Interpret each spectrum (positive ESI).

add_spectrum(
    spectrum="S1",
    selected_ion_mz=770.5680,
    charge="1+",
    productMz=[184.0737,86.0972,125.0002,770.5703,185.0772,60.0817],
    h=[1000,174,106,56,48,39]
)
Composition C43H81NO8P+; not identified further. RT 12.1 min.
Peak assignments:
86.0972 C5H12N+
125.0002 C2H6O4P+
770.5703 C43H81NO8P+ precursor

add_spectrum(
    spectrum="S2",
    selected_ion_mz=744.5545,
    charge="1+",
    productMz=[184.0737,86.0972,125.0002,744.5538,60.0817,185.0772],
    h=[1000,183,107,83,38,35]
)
Composition C41H79NO8P+; not identified further. RT 12.1 min.
Peak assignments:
86.0972 C5H12N+
125.0002 C2H6O4P+
744.5538 C41H79NO8P+ precursor

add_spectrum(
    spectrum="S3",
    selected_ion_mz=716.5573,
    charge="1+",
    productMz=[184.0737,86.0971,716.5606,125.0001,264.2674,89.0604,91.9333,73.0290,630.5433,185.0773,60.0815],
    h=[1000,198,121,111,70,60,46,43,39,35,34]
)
Level 3: PC O-32:2 | C40H78NO7P | [M+H]+. RT 12.2 min.
Peak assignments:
73.0290 C3H5O2+
86.0971 C5H12N+
125.0001 C2H6O4P+
716.5606 C40H79NO7P+ precursor

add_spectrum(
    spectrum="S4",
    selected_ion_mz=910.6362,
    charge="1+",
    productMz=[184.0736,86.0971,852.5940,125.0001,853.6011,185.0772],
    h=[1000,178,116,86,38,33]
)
Lipid: PC 46:10 (C54H88NO8P, [M+H]+). RT 12.3 min.
Peak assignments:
86.0971 C5H12N+
125.0001 C2H6O4P+
852.5940 C51H83NO7P+ (C3H6O lost)

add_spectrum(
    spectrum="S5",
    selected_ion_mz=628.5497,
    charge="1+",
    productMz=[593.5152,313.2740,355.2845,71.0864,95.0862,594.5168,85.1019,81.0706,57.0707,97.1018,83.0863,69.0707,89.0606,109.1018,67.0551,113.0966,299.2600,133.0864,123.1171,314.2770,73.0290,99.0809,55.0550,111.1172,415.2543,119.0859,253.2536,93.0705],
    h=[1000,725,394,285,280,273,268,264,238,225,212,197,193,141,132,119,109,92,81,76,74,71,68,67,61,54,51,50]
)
Tentative composition C37H74NO6+. RT 12.3 min.
Peak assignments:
55.0550 C4H7+
57.0707 C4H9+
67.0551 C5H7+
69.0707 C5H9+
71.0864 C5H11+
73.0290 C3H5O2+
81.0706 C6H9+
83.0863 C6H11+
85.1019 C6H13+
93.0705 C7H9+
95.0862 C7H11+
97.1018 C7H13+
99.0809 C6H11O+
109.1018 C8H13+
111.1172 C8H15+
113.0966 C7H13O+
119.0859 C9H11+
123.1171 C9H15+
253.2536 C17H33O+
299.2600 C18H35O3+
313.2740 C19H37O3+
355.2845 C21H39O4+
593.5152 C37H69O5+ (H2O + NH3 lost)

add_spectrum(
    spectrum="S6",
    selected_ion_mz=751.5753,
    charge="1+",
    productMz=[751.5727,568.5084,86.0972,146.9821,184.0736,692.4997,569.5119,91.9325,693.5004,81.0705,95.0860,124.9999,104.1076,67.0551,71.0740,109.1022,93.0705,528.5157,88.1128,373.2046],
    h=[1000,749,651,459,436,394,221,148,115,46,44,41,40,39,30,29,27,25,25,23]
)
Ion C41H81N2NaO6P+, likely [M+Na]+ of C41H81N2O6P; structure open. Class: Sphingolipids. RT 12.3 min.
Peak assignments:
67.0551 C5H7+
81.0705 C6H9+
86.0972 C5H12N+
95.0860 C7H11+
104.1076 C5H14NO+
146.9821 C2H5NaO4P+
692.4997 C38H72NNaO6P+ (C3H9N lost)
751.5727 C41H81N2NaO6P+ precursor

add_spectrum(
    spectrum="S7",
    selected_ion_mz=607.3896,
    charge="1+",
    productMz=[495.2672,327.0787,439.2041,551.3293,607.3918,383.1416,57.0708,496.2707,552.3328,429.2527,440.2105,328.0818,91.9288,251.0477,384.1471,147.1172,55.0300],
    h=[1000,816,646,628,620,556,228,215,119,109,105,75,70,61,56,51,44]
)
Ion C38H56O4P+, likely [M+H]+ of C38H55O4P; structure open. RT 12.3 min.
Peak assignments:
57.0708 C4H9+
147.1172 C11H15+
251.0477 C12H12O4P+
327.0787 C18H16O4P+
383.1416 C22H24O4P+
439.2041 C26H32O4P+
440.2105 C26H33O4P+•
495.2672 C30H40O4P+
551.3293 C34H48O4P+ (C4H8 lost)
607.3918 C38H56O4P+ precursor
Chance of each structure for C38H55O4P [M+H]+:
CC(C)(C)c1ccc(OP(=O)(Oc2ccc(C(C)(C)C)cc2C(C)(C)C)Oc2ccc(C(C)(C)C)cc2C(C)(C)C)cc1 (in silico), p=0.15
(2-tert-butylphenyl) bis(2,4-ditert-butylphenyl) phosphate, CC(C)(C)c1ccc(OP(=O)(Oc2ccccc2C(C)(C)C)Oc2ccc(C(C)(C)C)cc2C(C)(C)C)c(C(C)(C)C)c1, p=0.14
something else, p=0.71

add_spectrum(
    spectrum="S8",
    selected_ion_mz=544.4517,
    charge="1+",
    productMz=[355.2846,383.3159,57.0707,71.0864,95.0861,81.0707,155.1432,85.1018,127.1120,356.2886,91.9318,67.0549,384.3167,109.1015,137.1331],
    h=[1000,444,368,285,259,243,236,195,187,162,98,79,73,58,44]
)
Ion C31H62NO6+, likely [M+NH4]+ of C31H58O6; structure open. Class: Glycerolipids. RT 12.4 min.
Peak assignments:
57.0707 C4H9+
67.0549 C5H7+
71.0864 C5H11+
81.0707 C6H9+
85.1018 C6H13+
95.0861 C7H11+
109.1015 C8H13+
127.1120 C8H15O+
137.1331 C10H17+
155.1432 C10H19O+
355.2846 C21H39O4+
383.3159 C23H43O4+

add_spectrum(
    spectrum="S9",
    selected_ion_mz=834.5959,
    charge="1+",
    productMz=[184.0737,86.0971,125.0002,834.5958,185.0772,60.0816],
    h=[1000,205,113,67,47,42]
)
phosphatidylcholine; PC 40:6; C48H84NO8P; [M+H]+. RT 12.4 min.
Peak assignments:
60.0816 C3H10N+
86.0971 C5H12N+
125.0002 C2H6O4P+
834.5958 C48H85NO8P+ precursor

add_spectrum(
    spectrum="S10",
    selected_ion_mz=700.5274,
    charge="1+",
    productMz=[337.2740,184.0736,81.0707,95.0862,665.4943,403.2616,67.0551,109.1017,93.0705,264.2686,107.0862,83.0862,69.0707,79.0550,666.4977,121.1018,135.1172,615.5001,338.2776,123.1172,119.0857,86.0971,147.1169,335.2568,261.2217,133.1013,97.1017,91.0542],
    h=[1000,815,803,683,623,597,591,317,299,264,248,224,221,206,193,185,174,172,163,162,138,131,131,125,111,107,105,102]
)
Composition C39H75NO7P+; not identified further. Class: Glycerophospholipids. RT 12.4 min.
Peak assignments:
67.0551 C5H7+
69.0707 C5H9+
79.0550 C6H7+
81.0707 C6H9+
83.0862 C6H11+
86.0971 C5H12N+
91.0542 C7H7+
93.0705 C7H9+
95.0862 C7H11+
97.1017 C7H13+
107.0862 C8H11+
109.1017 C8H13+
119.0857 C9H11+
121.1018 C9H13+
123.1172 C9H15+
133.1013 C10H13+
135.1172 C10H15+
147.1169 C11H15+
261.2217 C18H29O+
264.2686 C18H34N+
337.2740 C21H37O3+
403.2616 C21H40O5P+
665.4943 C39H70O6P+ (H2O + NH3 lost)

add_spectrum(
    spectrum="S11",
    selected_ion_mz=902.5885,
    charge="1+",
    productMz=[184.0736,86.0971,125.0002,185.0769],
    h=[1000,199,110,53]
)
Composition C49H86NNaO10P+; not identified further. Another ion of the same compound would help confirm this. RT 12.4 min.
Peak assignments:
86.0971 C5H12N+

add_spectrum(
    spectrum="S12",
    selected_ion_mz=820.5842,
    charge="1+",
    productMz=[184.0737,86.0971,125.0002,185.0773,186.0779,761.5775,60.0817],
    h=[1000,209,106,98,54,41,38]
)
Composition C47H83NO8P+; not identified further. RT 12.4 min.
Peak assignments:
86.0971 C5H12N+
125.0002 C2H6O4P+

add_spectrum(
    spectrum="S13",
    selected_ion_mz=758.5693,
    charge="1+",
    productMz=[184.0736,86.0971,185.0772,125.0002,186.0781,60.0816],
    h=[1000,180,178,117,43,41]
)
[M+H]+ of PC 34:2, C42H80NO8P (rule-based lipid annotation). RT 12.4 min.
Peak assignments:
60.0816 C3H10N+
86.0971 C5H12N+
125.0002 C2H6O4P+

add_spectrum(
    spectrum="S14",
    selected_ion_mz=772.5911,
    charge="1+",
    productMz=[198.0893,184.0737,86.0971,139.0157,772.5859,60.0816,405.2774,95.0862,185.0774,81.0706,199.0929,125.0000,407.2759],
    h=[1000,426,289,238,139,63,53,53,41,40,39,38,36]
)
Composition C43H83NO8P+; not identified further. RT 12.5 min.
Peak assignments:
60.0816 C3H10N+
81.0706 C6H9+
86.0971 C5H12N+
95.0862 C7H11+
139.0157 C3H8O4P+
198.0893 C6H17NO4P+
405.2774 C21H42O5P+
772.5859 C43H83NO8P+ precursor
Chance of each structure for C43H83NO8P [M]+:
CCCCCC=CCC=CCCCCCCCC(=O)OC(COC(=O)CCCCCCCCCCCCCCC)COP(=O)(OC)OCC[N+](C)(C)C (in silico), p=0.16
something else, p=0.84

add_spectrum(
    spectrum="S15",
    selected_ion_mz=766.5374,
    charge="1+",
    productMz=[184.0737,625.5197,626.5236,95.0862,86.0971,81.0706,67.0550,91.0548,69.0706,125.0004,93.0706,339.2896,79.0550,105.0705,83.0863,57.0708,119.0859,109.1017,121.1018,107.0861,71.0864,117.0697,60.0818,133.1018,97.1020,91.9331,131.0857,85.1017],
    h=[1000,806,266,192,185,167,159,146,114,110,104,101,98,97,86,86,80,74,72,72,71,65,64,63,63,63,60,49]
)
Composition C43H77NO8P+; not identified further. Class: Glycerophospholipids. RT 12.5 min.
Peak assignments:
57.0708 C4H9+
60.0818 C3H10N+
67.0550 C5H7+
69.0706 C5H9+
71.0864 C5H11+
79.0550 C6H7+
81.0706 C6H9+
83.0863 C6H11+
85.1017 C6H13+
86.0971 C5H12N+
91.0548 C7H7+
93.0706 C7H9+
95.0862 C7H11+
97.1020 C7H13+
105.0705 C8H9+
107.0861 C8H11+
109.1017 C8H13+
117.0697 C9H9+
119.0859 C9H11+
121.1018 C9H13+
125.0004 C2H6O4P+
131.0857 C10H11+
133.1018 C10H13+
339.2896 C21H39O3+

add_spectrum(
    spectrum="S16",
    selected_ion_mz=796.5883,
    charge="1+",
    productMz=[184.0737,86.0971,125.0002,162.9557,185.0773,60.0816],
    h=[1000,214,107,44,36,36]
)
Composition C45H83NO8P+; not identified further. Class: Glycerophospholipids. RT 12.5 min.
Peak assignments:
86.0971 C5H12N+
125.0002 C2H6O4P+

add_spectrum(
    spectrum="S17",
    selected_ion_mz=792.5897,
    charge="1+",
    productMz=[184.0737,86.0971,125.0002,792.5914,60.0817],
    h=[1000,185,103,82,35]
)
[M+H]+ of PC O-38:6, C46H82NO7P (rule-based lipid annotation). RT 12.6 min.
Peak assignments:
86.0971 C5H12N+
125.0002 C2H6O4P+
792.5914 C46H83NO7P+ precursor

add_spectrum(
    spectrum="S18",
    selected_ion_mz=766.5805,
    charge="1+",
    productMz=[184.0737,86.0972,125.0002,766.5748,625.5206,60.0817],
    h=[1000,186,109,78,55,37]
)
Composition C44H81NO7P+; not identified further. Class: Glycerophospholipids. RT 12.6 min.
Peak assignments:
86.0972 C5H12N+
125.0002 C2H6O4P+
766.5748 C44H81NO7P+ precursor

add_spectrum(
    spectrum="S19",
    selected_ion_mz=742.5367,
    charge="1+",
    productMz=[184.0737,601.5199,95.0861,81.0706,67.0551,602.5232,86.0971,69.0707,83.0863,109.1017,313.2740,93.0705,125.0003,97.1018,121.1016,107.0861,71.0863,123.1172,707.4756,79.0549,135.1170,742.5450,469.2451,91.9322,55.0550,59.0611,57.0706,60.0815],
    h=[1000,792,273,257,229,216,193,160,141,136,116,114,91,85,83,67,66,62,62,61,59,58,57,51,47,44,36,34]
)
Composition C41H77NO8P+; not identified further. RT 12.7 min.
Peak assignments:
55.0550 C4H7+
67.0551 C5H7+
69.0707 C5H9+
71.0863 C5H11+
79.0549 C6H7+
81.0706 C6H9+
83.0863 C6H11+
86.0971 C5H12N+
93.0705 C7H9+
95.0861 C7H11+
97.1018 C7H13+
107.0861 C8H11+
109.1017 C8H13+
121.1016 C9H13+
123.1172 C9H15+
125.0003 C2H6O4P+
135.1170 C10H15+
313.2740 C19H37O3+
601.5199 C39H69O4+
742.5450 C41H77NO8P+ precursor

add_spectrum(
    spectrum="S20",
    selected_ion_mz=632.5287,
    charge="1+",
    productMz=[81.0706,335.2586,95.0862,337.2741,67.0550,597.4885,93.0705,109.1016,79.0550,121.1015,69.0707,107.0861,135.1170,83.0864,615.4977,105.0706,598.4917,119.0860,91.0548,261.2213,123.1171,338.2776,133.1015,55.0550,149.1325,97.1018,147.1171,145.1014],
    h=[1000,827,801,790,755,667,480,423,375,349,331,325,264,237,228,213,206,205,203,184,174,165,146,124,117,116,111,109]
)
Tentative composition C39H70NO5+. RT 12.7 min.
Peak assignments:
55.0550 C4H7+
67.0550 C5H7+
69.0707 C5H9+
79.0550 C6H7+
81.0706 C6H9+
83.0864 C6H11+
91.0548 C7H7+
93.0705 C7H9+
95.0862 C7H11+
97.1018 C7H13+
105.0706 C8H9+
107.0861 C8H11+
109.1016 C8H13+
119.0860 C9H11+
121.1015 C9H13+
123.1171 C9H15+
133.1015 C10H13+
135.1170 C10H15+
145.1014 C11H13+
147.1171 C11H15+
149.1325 C11H17+
261.2213 C18H29O+
335.2586 C21H35O3+
337.2741 C21H37O3+
597.4885 C39H65O4+ (H2O + NH3 lost)
615.4977 C39H67O5+ (NH3 lost)

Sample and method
Source: Homo sapiens
Mass spectrometer: Q-Exactive
Preparation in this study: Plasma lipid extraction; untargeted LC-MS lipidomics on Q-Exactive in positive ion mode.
Method: positive mode LC-MS, Q-Exactive
Material: plasma
Clinical group: normal control
Data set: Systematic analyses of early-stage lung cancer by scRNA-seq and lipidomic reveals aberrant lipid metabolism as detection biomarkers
